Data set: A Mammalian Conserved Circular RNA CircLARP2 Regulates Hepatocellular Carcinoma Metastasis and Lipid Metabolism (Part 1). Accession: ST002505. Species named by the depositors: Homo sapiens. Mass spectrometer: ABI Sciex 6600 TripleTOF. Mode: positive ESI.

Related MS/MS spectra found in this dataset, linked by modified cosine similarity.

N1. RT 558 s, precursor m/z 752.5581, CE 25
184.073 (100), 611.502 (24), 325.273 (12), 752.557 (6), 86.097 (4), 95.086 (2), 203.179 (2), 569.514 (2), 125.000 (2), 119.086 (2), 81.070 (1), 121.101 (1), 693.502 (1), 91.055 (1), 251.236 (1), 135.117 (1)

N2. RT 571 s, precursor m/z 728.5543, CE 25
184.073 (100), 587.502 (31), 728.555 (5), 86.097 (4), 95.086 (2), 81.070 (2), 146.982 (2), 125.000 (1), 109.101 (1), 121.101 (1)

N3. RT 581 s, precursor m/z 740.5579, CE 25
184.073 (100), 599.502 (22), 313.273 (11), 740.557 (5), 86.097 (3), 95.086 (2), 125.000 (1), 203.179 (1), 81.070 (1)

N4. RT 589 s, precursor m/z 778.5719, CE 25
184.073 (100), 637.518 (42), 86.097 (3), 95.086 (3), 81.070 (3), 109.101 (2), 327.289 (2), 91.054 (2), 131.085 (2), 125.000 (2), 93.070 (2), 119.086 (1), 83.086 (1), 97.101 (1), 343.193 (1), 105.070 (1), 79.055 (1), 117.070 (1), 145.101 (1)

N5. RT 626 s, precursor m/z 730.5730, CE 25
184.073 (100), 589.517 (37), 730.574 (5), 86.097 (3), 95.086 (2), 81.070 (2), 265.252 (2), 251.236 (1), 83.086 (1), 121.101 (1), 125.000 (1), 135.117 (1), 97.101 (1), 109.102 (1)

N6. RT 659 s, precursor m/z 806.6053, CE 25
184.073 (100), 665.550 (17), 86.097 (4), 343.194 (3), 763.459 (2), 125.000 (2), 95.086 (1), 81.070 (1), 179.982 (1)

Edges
N6 = N4 +C2H4 (28.033)
N4 = N5 +C4 (47.999)
N4 = N2 +C4H2 (50.018)
N4 = N1 +C2H2 (26.014)
N1 = N3 +C (12.000)

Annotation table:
N6: Tentative composition C47H85NO7P+.
N4: The ion is C45H81NO7P+. Class: Glycerophospholipids. Estimated probability 0.96.
N5: The ion is C41H81NO7P+. Class: Glycerophospholipids. Estimated probability 0.99.
N2: The ion is C41H79NO7P+. Class: Glycerophospholipids.
N1: Tentative composition C43H79NO7P+. Another ion of the same compound would help confirm this.
N3: Fragments: 599.502 C39H67O4+, 313.273 C19H37O3+, 184.073 C5H15NO4P+. [M+H]+ of PC O-34:4, C42H78NO7P (rule-based lipid annotation).
